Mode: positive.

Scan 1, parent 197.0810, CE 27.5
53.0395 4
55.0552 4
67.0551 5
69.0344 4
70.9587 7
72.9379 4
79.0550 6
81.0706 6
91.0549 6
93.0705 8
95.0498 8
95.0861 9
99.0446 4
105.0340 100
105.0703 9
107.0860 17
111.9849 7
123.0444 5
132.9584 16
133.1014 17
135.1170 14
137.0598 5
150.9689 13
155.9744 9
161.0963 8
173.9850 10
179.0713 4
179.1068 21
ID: Ion C10H13O4+, likely [M+H]+ of C10H12O4; structure open. Class: Benzene and substituted derivatives.
Peak assignments: m/z 53.0395 C4H5+; m/z 55.0552 C4H7+; m/z 67.0551 C5H7+; m/z 69.0344 C4H5O+; m/z 79.0550 C6H7+; m/z 81.0706 C6H9+; m/z 91.0549 C7H7+; m/z 93.0705 C7H9+; m/z 95.0498 C6H7O+; m/z 95.0861 C7H11+; m/z 99.0446 C5H7O2+ loss of C5H6O2; m/z 105.0340 C7H5O+ loss of C3H8O3; m/z 105.0703 C8H9+ loss of C2H4O4; m/z 107.0860 C8H11+ loss of C2H2O4; m/z 123.0444 C7H7O2+ loss of C3H6O2; m/z 137.0598 C8H9O2+ loss of C2H4O2
Chance of each structure for C10H12O4 [M+H]+: 22% 2,3-dihydroxypropyl benzoate, O=C(OCC(O)CO)c1ccccc1; 78% none of these

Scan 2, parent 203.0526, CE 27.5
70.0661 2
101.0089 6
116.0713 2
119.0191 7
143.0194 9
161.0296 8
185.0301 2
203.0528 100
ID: Not annotated.

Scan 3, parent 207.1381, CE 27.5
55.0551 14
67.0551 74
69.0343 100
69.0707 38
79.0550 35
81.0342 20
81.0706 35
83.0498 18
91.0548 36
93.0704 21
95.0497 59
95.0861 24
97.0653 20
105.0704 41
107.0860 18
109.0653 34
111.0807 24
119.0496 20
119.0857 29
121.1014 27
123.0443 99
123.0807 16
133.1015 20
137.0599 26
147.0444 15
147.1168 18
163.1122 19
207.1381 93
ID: Ion formula C13H19O2+; adduct and structure open.
Peak assignments: m/z 55.0551 C4H7+; m/z 67.0551 C5H7+; m/z 69.0343 C4H5O+; m/z 69.0707 C5H9+; m/z 79.0550 C6H7+; m/z 81.0342 C5H5O+; m/z 81.0706 C6H9+; m/z 83.0498 C5H7O+; m/z 91.0548 C7H7+; m/z 93.0704 C7H9+; m/z 95.0497 C6H7O+; m/z 95.0861 C7H11+; m/z 97.0653 C6H9O+; m/z 105.0704 C8H9+; m/z 107.0860 C8H11+; m/z 109.0653 C7H9O+ loss of C6H10O; m/z 111.0807 C7H11O+ loss of C6H8O; m/z 119.0496 C8H7O+ loss of C5H12O; m/z 119.0857 C9H11+ loss of C4H8O2; m/z 121.1014 C9H13+ loss of C4H6O2; m/z 123.0443 C7H7O2+ loss of C6H12; m/z 123.0807 C8H11O+ loss of C5H8O; m/z 133.1015 C10H13+ loss of C3H6O2; m/z 137.0599 C8H9O2+ loss of C5H10; m/z 147.1168 C11H15+ loss of C2H4O2; m/z 163.1122 C11H15O+ loss of C2H4O; m/z 207.1381 precursor

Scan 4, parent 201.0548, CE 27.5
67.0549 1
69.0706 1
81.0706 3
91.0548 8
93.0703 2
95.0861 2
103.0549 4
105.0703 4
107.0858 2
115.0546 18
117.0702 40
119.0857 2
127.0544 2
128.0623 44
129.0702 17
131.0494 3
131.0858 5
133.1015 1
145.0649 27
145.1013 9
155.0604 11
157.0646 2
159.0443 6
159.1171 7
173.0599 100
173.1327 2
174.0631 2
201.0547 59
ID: Ion formula C12H9O3+; adduct and structure open.
Peak assignments: m/z 115.0546 C9H7+ loss of C3H2O3; m/z 117.0702 C9H9+ loss of C3O3; m/z 128.0623 C10H8+•; m/z 129.0702 C10H9+ loss of C2O3; m/z 145.0649 C10H9O+ loss of C2O2; m/z 159.0443 C10H7O2+ loss of C2H2O; m/z 173.0599 C11H9O2+ loss of CO; m/z 201.0547 precursor

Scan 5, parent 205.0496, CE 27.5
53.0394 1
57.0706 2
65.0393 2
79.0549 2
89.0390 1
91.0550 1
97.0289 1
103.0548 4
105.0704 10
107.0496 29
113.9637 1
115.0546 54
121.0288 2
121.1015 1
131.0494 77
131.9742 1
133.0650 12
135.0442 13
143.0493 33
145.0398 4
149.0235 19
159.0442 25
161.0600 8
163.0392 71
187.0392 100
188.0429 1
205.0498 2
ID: Ion C11H9O4+, likely [M+H]+ of C11H8O4; structure open.
Peak assignments: m/z 103.0548 C8H7+; m/z 105.0704 C8H9+ loss of C3O4; m/z 107.0496 C7H7O+ loss of C4H2O3; m/z 115.0546 C9H7+ loss of C2H2O4; m/z 131.0494 C9H7O+ loss of C2H2O3; m/z 133.0650 C9H9O+ loss of C2O3; m/z 135.0442 C8H7O2+ loss of C3H2O2; m/z 143.0493 C10H7O+ loss of CH2O3; m/z 149.0235 C8H5O3+ loss of C3H4O; m/z 159.0442 C10H7O2+ loss of CH2O2; m/z 161.0600 C10H9O2+ loss of CO2; m/z 163.0392 C9H7O3+ loss of C2H2O; m/z 187.0392 C11H7O3+ loss of H2O; m/z 205.0498 precursor

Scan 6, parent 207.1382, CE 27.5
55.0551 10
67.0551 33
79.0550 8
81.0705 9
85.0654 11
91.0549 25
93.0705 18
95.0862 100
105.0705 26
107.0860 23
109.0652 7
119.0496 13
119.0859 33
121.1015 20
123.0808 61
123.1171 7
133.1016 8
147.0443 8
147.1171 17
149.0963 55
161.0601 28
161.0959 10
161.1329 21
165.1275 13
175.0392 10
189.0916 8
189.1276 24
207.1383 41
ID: Ion formula C13H19O2+; adduct and structure open.
Peak assignments: m/z 55.0551 C4H7+; m/z 67.0551 C5H7+; m/z 79.0550 C6H7+; m/z 81.0705 C6H9+; m/z 85.0654 C5H9O+; m/z 91.0549 C7H7+; m/z 93.0705 C7H9+; m/z 95.0862 C7H11+; m/z 105.0705 C8H9+; m/z 107.0860 C8H11+; m/z 109.0652 C7H9O+ loss of C6H10O; m/z 119.0496 C8H7O+ loss of C5H12O; m/z 119.0859 C9H11+ loss of C4H8O2; m/z 121.1015 C9H13+ loss of C4H6O2; m/z 123.0808 C8H11O+ loss of C5H8O; m/z 123.1171 C9H15+ loss of C4H4O2; m/z 133.1016 C10H13+ loss of C3H6O2; m/z 147.1171 C11H15+ loss of C2H4O2; m/z 149.0963 C10H13O+ loss of C3H6O; m/z 161.0959 C11H13O+ loss of C2H6O; m/z 161.1329 C12H17+ loss of CH2O2; m/z 165.1275 C11H17O+ loss of C2H2O; m/z 189.1276 C13H17O+ loss of H2O; m/z 207.1383 precursor
Chance of each structure for C13H18O2 [M+H]+: 8% 4-Oxo-b-ionone, CC(=O)C=CC1=C(C)C(=O)CCC1(C)C; 5% 3,5,5-trimethyl-4-[(E)-3-oxobut-1-enyl]cyclohex-2-en-1-one, CC(=O)C=CC1C(C)=CC(=O)CC1(C)C; 87% none of these

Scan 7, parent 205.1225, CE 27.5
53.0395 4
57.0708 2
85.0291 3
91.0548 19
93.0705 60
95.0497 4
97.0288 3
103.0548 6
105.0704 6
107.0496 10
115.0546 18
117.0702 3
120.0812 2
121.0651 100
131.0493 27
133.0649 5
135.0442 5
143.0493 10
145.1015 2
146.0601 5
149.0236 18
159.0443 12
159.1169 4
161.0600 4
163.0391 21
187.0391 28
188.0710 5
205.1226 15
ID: Ion formula C13H17O2+; adduct and structure open.
Peak assignments: m/z 91.0548 C7H7+; m/z 93.0705 C7H9+; m/z 95.0497 C6H7O+; m/z 103.0548 C8H7+; m/z 105.0704 C8H9+; m/z 107.0496 C7H7O+ loss of C6H10O; m/z 115.0546 C9H7+ loss of C4H10O2; m/z 121.0651 C8H9O+ loss of C5H8O; m/z 131.0493 C9H7O+ loss of C4H10O; m/z 133.0649 C9H9O+ loss of C4H8O; m/z 135.0442 C8H7O2+ loss of C5H10; m/z 143.0493 C10H7O+ loss of C3H10O; m/z 159.1169 C12H15+ loss of CH2O2; m/z 205.1226 precursor

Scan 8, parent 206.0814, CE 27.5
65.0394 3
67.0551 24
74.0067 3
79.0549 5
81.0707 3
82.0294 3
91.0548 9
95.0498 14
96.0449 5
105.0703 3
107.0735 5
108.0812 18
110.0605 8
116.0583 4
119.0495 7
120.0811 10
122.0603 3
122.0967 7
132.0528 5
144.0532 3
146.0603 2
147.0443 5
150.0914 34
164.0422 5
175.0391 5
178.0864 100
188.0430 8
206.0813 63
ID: Ion formula C11H12NO3+; adduct and structure open.
Peak assignments: m/z 67.0551 C5H7+; m/z 79.0549 C6H7+; m/z 91.0548 C7H7+; m/z 95.0498 C6H7O+; m/z 96.0449 C5H6NO+; m/z 108.0812 C7H10N+ loss of C4H2O3; m/z 110.0605 C6H8NO+ loss of C5H4O2; m/z 119.0495 C8H7O+ loss of C3H5NO2; m/z 120.0811 C8H10N+ loss of C3H2O3; m/z 122.0967 C8H12N+ loss of C3O3; m/z 147.0443 C9H7O2+ loss of C2H5NO; m/z 150.0914 C9H12NO+ loss of C2O2; m/z 175.0391 C10H7O3+ loss of CH5N; m/z 178.0864 C10H12NO2+ loss of CO; m/z 206.0813 precursor

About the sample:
Organism listed for the study: Ficus carica
MS platform: Q Exactive
Data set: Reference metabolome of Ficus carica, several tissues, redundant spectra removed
